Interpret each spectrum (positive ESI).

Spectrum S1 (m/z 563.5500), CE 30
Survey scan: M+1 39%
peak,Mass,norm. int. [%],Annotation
1,282.2791,100,C18H36NO+
2,309.2786,20,C20H37O2+
3,265.2523,18,C18H33O+
4,247.2422,16,C18H31+
5,97.1012,12,C7H13+
6,83.0856,11,C6H11+
7,69.0699,10,C5H9+
8,283.2830,9,
9,135.1170,6,C10H15+
10,95.0855,6,C7H11+
Which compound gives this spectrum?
Ion formula C36H71N2O2+; adduct and structure open. (p = 1.00). RT = 311 s

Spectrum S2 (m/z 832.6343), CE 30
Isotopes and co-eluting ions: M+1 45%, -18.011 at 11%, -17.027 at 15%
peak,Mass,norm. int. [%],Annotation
1,89.0596,100,C4H9O2+
2,133.0859,69,C6H13O3+
3,832.6436,29,C42H90NO14+ (precursor)
4,177.1121,22,C8H17O4+
5,87.0439,14,C4H7O2+
6,815.6102,13,C42H87O14+ loss of NH3
7,117.0910,12,C6H13O2+
8,313.3098,8,C20H41O2+
9,97.1012,8,C7H13+
10,221.1389,6,C10H21O5+
What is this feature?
Ion C42H90NO14+, likely [M+NH4]+ of C42H86O14; structure open. (p = 0.95). RT = 312 s.
Structure candidates for C42H86O14 [M+NH4]+, most likely first: CCCCCCCCCCCCCCCCOCCOCCOCCOCCOCCOCCOCCOCCOCCOCCOCCOCCOCCO 30%; none of these 70%

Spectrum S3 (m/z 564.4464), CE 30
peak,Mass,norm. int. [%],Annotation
1,309.2787,100,C20H37O2+
2,282.2791,28,C18H36NO+
3,310.2824,11,
4,283.2839,8,
5,265.2535,6,
6,83.0856,5,C6H11+
7,97.1014,5,C7H13+
8,247.2428,5,C18H31+
9,69.0700,5,C5H9+
10,81.0701,4,C6H9+
What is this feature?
Ion formula C30H62NO8+; adduct and structure open. (p = 0.99). RT = 312 s

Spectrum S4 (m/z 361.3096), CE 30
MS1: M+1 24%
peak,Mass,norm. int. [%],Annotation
1,361.3102,100,C24H41O2+ (precursor)
2,135.1168,36,C10H15+
3,121.1010,27,C9H13+
4,149.1324,26,C11H17+
5,277.2162,23,C18H29O2+ loss of C6H12
6,81.0698,21,C6H9+
7,93.0699,19,C7H9+
8,83.0855,19,C6H11+
9,107.0855,18,C8H11+
10,95.0854,18,C7H11+
Annotation?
Ion C24H41O2+, likely [M+H]+ of C24H40O2; structure open. (p = 0.77). RT = 313 s

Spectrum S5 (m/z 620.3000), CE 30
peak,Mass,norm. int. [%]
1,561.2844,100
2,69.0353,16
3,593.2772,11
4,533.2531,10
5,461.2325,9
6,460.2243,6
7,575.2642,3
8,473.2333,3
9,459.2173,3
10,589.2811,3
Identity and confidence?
No annotation. RT = 314 s

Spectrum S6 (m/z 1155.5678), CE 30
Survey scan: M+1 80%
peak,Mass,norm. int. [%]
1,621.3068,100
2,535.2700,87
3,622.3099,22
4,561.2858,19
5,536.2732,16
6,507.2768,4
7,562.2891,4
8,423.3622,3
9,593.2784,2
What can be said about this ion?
Unassigned. RT = 314 s

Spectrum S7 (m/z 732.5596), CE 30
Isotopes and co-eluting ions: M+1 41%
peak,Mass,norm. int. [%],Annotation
1,552.4981,100,C34H66NO4+
2,570.5089,54,C34H68NO5+
3,280.2635,31,C18H34NO+
4,262.2527,31,C18H32N+
5,575.5029,24,C37H67O4+
6,534.4877,21,C34H64NO3+
7,553.5010,21,
8,298.2742,15,C18H36NO2+
9,571.5123,13,
10,81.0698,7,C6H9+
Which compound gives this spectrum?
Ion C40H78NO10+, likely [M+H]+ of C40H77NO10; structure open. (p = 0.95). RT = 315 s

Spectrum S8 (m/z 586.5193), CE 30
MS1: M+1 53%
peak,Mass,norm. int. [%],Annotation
1,306.2790,100,C20H36NO+
2,324.2895,29,C20H38NO2+
3,62.0600,13,C2H8NO+
4,307.2845,9,
5,95.0854,5,C7H11+
6,81.0698,5,C6H9+
7,109.1011,4,
8,325.2929,3,
9,121.1011,3,
10,69.0698,3,
Annotation?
Ion C38H68NO3+, likely [M+H]+ of C38H67NO3; structure open. (p = 0.91). RT = 315 s.
Structure candidates for C38H67NO3 [M+H]+, most likely first: CCCCCC=CCC=CCCCCCCCC(=O)NCCOC(=O)CCCCCCCC=CCC=CCCCCC (in silico) 17%; CCCCCC=CCC=CCCCCCCCC(=O)N(CCO)C(=O)CCCCCCCC=CCC=CCCCCC 14%; none of these 69%

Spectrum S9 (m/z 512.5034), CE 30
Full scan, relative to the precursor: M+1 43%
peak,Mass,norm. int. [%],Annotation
1,512.5046,100,C32H66NO3+ (precursor)
2,256.2635,45,C16H34NO+
3,283.2631,40,C18H35O2+
4,56.9457,5,
5,257.2669,4,
6,284.2662,4,
7,88.0756,4,C4H10NO+
8,228.2319,4,C14H30NO+
9,311.2948,3,C20H39O2+
10,102.0912,3,C5H12NO+
Best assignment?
Ion formula C32H66NO3+; adduct and structure open. (p = 0.99). RT = 317 s

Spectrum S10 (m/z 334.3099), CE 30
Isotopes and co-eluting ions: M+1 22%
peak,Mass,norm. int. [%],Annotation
1,334.3105,100,C22H40NO+ (precursor)
2,317.2837,96,C22H37O+ loss of NH3
3,95.0854,66,C7H11+
4,81.0698,61,C6H9+
5,109.1010,49,C8H13+
6,123.1168,34,C9H15+
7,67.0542,31,C5H7+
8,135.1168,21,C10H15+
9,121.1011,20,C9H13+
10,137.1324,17,C10H17+
Identity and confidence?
Ion formula C22H40NO+; adduct and structure open. (p = 1.00). RT = 317 s

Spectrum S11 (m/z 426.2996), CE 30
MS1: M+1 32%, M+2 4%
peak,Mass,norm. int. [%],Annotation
1,166.0861,100,C9H12NO2+
2,120.0807,82,C8H10N+
3,166.0535,10,
4,261.2209,8,C18H29O+
5,362.2691,8,
6,426.2975,6,C27H40NO3+ (precursor)
7,167.0895,5,
8,81.0699,4,C6H9+
9,74.0237,4,
10,380.2944,4,C26H38NO+ loss of CH2O2
Which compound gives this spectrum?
[M+H]+ of FA 18:3 amide of phenylalanine, C27H39NO3; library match, given at the level the spectrum supports. RT = 319 s

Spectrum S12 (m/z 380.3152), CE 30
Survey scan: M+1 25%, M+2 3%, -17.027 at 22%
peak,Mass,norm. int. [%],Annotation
1,72.0807,100,C4H10N+
2,118.0861,99,C5H12NO2+
3,334.3105,9,C22H40NO+ loss of CH2O2
4,81.0698,9,C6H9+
5,95.0855,8,C7H11+
6,109.1011,6,C8H13+
7,67.0542,5,C5H7+
8,245.2260,4,C18H29+
9,55.0543,4,C4H7+
10,263.2372,4,
What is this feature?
Ion C23H42NO3+, likely [M+H]+ of C23H41NO3; structure open. (p = 0.96). RT = 319 s

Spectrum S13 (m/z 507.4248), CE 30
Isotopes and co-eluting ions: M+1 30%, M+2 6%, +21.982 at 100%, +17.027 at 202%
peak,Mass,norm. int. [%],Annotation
1,89.0596,100,
2,133.0858,42,
3,71.0855,25,C5H11+
4,57.0698,25,C4H9+
5,85.1011,19,C6H13+
6,177.1120,11,
7,283.1750,7,C12H27O7+
8,73.0648,6,C4H9O+
9,507.4223,5,C28H59O7+ (precursor)
10,97.1010,5,C7H13+
What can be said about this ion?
Ion formula C28H59O7+; adduct and structure open. (p = 0.96). RT = 319 s

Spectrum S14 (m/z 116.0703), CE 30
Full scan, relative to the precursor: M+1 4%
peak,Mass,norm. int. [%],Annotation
1,70.0651,100,C4H8N+ pyrrolinium (proline/pyrrolidine immonium)
2,116.0705,87,C5H10NO2+ (precursor)
3,60.0444,2,
What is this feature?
Best structure, with high confidence: Proline, O=C(O)C1CCCN1 (C5H9NO2, [M+H]+). (p = 0.92). RT = 319 s.
Structure candidates for C5H9NO2 [M+H]+, most likely first: Proline, O=C(O)C1CCCN1 92%; none of these 8%

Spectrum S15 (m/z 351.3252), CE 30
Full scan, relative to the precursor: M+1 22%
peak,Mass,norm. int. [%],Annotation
1,71.0855,100,C5H11+
2,263.2367,81,C18H31O+ loss of C5H12O
3,97.1010,77,C7H13+
4,245.2263,73,
5,69.0699,66,C5H9+
6,83.0855,61,C6H11+
7,81.0697,42,C6H9+
8,95.0854,42,C7H11+
9,179.1429,39,C12H19O+
10,111.1166,37,C8H15+
Annotation?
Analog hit: FA 18:1;O methyl ester | [M+H-H2O]+ | delta +56.0626 | +C4H8. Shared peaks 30, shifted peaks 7. Ion formula C23H43O2+. Most simply C4H8 more (longer chain), position undetermined. The scaffold is a hypothesis. RT = 319 s

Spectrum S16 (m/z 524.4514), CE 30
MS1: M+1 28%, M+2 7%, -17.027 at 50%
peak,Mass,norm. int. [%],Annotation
1,89.0596,100,
2,133.0859,51,
3,507.4256,40,C28H59O7+ loss of NH3
4,71.0855,26,C5H11+
5,85.1011,18,C6H13+
6,57.0699,17,C4H9+
7,177.1121,17,
8,283.1754,15,C12H27O7+
9,97.1011,8,C7H13+
10,313.3099,7,
Best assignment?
Ion C28H62NO7+, likely [M+NH4]+ of C28H58O7; structure open. (p = 0.99). RT = 321 s.
Structure candidates for C28H58O7 [M+NH4]+, most likely first: CCCCCCCCCCCCCCCCOCCOCCOCCOCCOCCOCCO 49%; none of these 51%

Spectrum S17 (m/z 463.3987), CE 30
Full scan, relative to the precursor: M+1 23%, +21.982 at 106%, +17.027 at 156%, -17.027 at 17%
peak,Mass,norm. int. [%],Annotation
1,89.0596,100,
2,133.0859,48,
3,57.0699,29,C4H9+
4,71.0855,28,C5H11+
5,85.1011,20,C6H13+
6,239.1490,14,C10H23O6+
7,463.3981,9,C26H55O6+ (precursor)
8,177.1118,8,
9,97.1011,6,C7H13+
10,69.0699,5,C5H9+
Best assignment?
Ion C26H55O6+, likely [M+H]+ of C26H54O6; structure open. (p = 0.96). RT = 321 s.
Structure candidates for C26H54O6 [M+H]+, most likely first: 2-[2-[2-[2-(2-hexadecoxyethoxy)ethoxy]ethoxy]ethoxy]ethanol, CCCCCCCCCCCCCCCCOCCOCCOCCOCCOCCO 49%; none of these 51%

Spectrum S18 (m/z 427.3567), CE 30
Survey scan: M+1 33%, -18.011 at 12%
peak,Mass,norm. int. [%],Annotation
1,409.3463,100,C29H45O+ loss of H2O
2,83.0854,54,C6H11+
3,427.3573,42,C29H47O2+ (precursor)
4,410.3496,17,
5,69.0699,17,C5H9+
6,166.0862,14,
7,120.0806,12,
8,133.1011,11,C10H13+
9,55.0543,9,C4H7+
10,57.0698,9,C4H9+
What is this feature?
The ion is best explained as C29H47O2+. RT = 321 s

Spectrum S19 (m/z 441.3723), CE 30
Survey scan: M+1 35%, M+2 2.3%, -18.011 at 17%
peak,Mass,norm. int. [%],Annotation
1,441.3698,100,C30H49O2+ (precursor)
2,287.2366,4,C20H31O+
3,423.3644,3,
4,233.1901,3,C16H25O+
5,95.0854,3,C7H11+
6,235.1691,2,C15H23O2+
7,109.1010,2,C8H13+
8,135.1167,2,C10H15+
9,191.1793,2,C14H23+
10,189.1638,2,C14H21+
Identity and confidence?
11-oxo-alpha-amyrin, C30H48O2, [M+H]+, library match (level 2). SMILES C1(C)C(C)CCC2(C)CCC3(C)C(=CC(=O)C4C5(C)CCC(O)C(C)(C)C5CCC43C)C12. RT = 321 s

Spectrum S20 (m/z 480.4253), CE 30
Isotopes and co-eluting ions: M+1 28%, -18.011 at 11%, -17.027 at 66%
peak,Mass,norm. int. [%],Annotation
1,89.0596,100,
2,133.0859,51,
3,463.3992,50,C26H55O6+ loss of NH3
4,57.0699,28,C4H9+
5,71.0855,25,C5H11+
6,239.1488,25,C10H23O6+
7,85.1011,18,C6H13+
8,177.1119,11,
9,464.4013,8,
10,97.1011,7,C7H13+
Which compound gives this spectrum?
Ion C26H58NO6+, likely [M+NH4]+ of C26H54O6; structure open. (p = 0.98). RT = 322 s.
Structure candidates for C26H54O6 [M+NH4]+, most likely first: 2-[2-[2-[2-(2-hexadecoxyethoxy)ethoxy]ethoxy]ethoxy]ethanol, CCCCCCCCCCCCCCCCOCCOCCOCCOCCOCCO 48%; none of these 52%

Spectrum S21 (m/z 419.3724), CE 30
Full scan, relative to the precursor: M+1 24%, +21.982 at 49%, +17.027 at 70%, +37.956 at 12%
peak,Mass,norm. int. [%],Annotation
1,89.0596,100,
2,133.0859,37,
3,57.0699,31,C4H9+
4,71.0855,30,C5H11+
5,195.1226,24,C8H19O5+
6,85.1011,19,C6H13+
7,419.3736,12,C24H51O5+ (precursor)
8,177.1118,6,
9,151.0965,5,C6H15O4+
10,107.0702,5,C4H11O3+
Best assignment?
Ion formula C24H51O5+; adduct and structure open. Likely class: Organooxygen compounds. (p = 0.99). RT = 322 s

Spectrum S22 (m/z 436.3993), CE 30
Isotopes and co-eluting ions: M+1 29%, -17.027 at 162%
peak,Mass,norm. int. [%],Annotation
1,89.0596,100,
2,419.3737,66,C24H51O5+ loss of NH3
3,133.0860,41,
4,195.1226,41,C8H19O5+
5,57.0699,32,C4H9+
6,71.0855,30,C5H11+
7,149.0233,22,
8,85.1011,17,C6H13+
9,177.1122,11,
10,420.3772,9,
Identity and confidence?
Ion C24H54NO5+, likely [M+NH4]+ of C24H50O5; structure open. (p = 0.98). RT = 323 s.
Structure candidates for C24H50O5 [M+NH4]+, most likely first: 2-[2-[2-(2-hexadecoxyethoxy)ethoxy]ethoxy]ethanol, CCCCCCCCCCCCCCCCOCCOCCOCCOCCO 43%; none of these 57%

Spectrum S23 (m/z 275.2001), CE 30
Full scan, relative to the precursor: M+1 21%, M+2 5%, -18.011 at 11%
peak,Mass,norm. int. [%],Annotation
1,275.2005,100,C18H27O2+ (precursor)
2,133.1011,20,C10H13+
3,147.1169,17,C11H15+
4,119.0854,17,C9H11+
5,105.0698,14,C8H9+
6,81.0699,9,C6H9+
7,159.1167,8,C12H15+
8,91.0542,8,C7H7+
9,95.0855,8,C7H11+
10,257.1901,8,C18H25O+ loss of H2O
Identity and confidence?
Ion formula C18H27O2+; adduct and structure open. (p = 1.00). RT = 323 s

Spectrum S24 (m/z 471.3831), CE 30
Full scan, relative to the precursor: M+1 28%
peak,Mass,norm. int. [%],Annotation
1,193.1586,100,C13H21O+
2,135.1168,63,C10H15+
3,109.1011,59,C8H13+
4,175.1481,23,C13H19+
5,119.0855,22,C9H11+
6,95.0855,17,C7H11+
7,137.0961,16,C9H13O+
8,133.1011,12,C10H13+
9,151.1119,11,C10H15O+
10,81.0699,11,C6H9+
What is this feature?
Tentative composition C31H51O3+. (p = 0.53). RT = 323 s

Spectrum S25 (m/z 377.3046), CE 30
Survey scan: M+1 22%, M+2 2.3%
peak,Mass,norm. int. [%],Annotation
1,377.3048,100,C24H41O3+ (precursor)
2,179.1429,29,C12H19O+
3,123.0803,8,C8H11O+
4,331.2630,8,C22H35O2+ loss of C2H6O
5,69.0699,7,C5H9+
6,321.2422,5,C20H33O3+ loss of C4H8
7,81.0699,4,C6H9+
8,95.0854,3,C7H11+
9,71.0855,3,C5H11+
10,89.0596,3,
Identity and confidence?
Ion formula C24H41O3+; adduct and structure open. (p = 0.99). RT = 324 s

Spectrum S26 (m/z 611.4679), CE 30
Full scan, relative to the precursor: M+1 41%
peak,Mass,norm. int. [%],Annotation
1,611.4660,100,C39H63O5+ (precursor)
2,81.0698,11,C6H9+
3,95.0854,11,C7H11+
4,593.4542,8,
5,259.2055,8,C18H27O+
6,333.2019,8,
7,93.0697,7,C7H9+
8,121.1011,7,C9H13+
9,67.0542,7,C5H7+
10,109.1011,7,C8H13+
Which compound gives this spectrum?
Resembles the [M+H]+ spectrum of DG 36:6 (m/z 613.4827); the precursor differs by -H2. (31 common, 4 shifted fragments) Ion C39H63O5+, neutral C39H62O5. Probably two fewer hydrogens (one more ring or double bond); the site is not known. The formula is firmer than the structure. RT = 325 s

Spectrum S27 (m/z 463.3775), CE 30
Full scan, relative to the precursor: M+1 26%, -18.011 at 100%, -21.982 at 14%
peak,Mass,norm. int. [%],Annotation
1,463.3773,100,C29H51O4+ (precursor)
2,445.3670,90,C29H49O3+ loss of H2O
3,139.0754,48,C8H11O2+
4,127.0752,25,C7H11O2+
5,57.0699,23,C4H9+
6,417.3734,23,C28H49O2+ loss of CH2O2
7,71.0855,20,C5H11+
8,446.3695,19,
9,69.0699,15,C5H9+
10,81.0698,13,C6H9+
Identity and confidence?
Ion formula C29H51O4+; adduct and structure open. (p = 0.99). RT = 326 s

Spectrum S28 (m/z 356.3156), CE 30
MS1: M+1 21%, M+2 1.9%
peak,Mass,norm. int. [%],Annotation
1,72.0807,100,C4H10N+
2,118.0862,88,C5H12NO2+
3,57.0699,5,C4H9+
4,71.0855,4,C5H11+
5,95.0854,4,
6,55.0543,3,
7,119.0899,3,
8,85.1012,2,
9,310.3105,2,
10,73.0840,2,
Identity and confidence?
Ion C21H42NO3+, likely [M+H]+ of C21H41NO3; structure open. (p = 0.99). RT = 326 s.
Structure candidates for C21H41NO3 [M+H]+, most likely first: N-Palmitoyl valine, CCCCCCCCCCCCCCCC(=O)NC(C(=O)O)C(C)C 30%; 2-(hexadecanoylamino)pentanoic acid, CCCCCCCCCCCCCCCC(=O)NC(CCC)C(=O)O 4%; none of these 66%

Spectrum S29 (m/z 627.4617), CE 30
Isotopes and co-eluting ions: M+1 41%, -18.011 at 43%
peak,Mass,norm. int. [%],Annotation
1,219.1743,100,
2,609.4497,63,
3,335.2580,39,C21H35O3+
4,81.0698,36,C6H9+
5,95.0854,32,C7H11+
6,275.2014,29,
7,121.1011,28,C9H13+
8,107.0855,27,C8H11+
9,93.0698,25,C7H9+
10,119.0855,25,C9H11+
What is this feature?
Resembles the [M+H]+ spectrum of DG 36:6 (m/z 613.4827); the precursor differs by +O -H2. 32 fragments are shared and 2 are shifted. That gives C39H62O6 ([M+H]+). Treat the relationship as a lead only. RT = 326 s

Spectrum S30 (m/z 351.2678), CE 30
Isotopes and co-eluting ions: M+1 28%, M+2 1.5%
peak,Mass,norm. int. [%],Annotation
1,119.0856,100,C9H11+
2,351.2686,92,C25H35O+ (precursor)
3,161.0962,81,C11H13O+
4,109.1012,79,C8H13+
5,95.0855,77,C7H11+
6,145.1012,64,C11H13+
7,69.0699,64,C5H9+
8,121.1012,64,C9H13+
9,107.0855,60,C8H11+
10,157.1012,60,C12H13+
What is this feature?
Precursor ion composition C25H35O+; no structure assigned. RT = 327 s

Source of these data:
Organism: Medicago sativa (alfalfa silage)
Acquired on: Thermo Orbitrap Exploris 120
Run details: treatment: Lactiplantibacillus plantarum BX62 inoculation; material: alfalfa silage; method: positive mode; factor: BX62 inoculation; sample source: BX62 Silage
Title: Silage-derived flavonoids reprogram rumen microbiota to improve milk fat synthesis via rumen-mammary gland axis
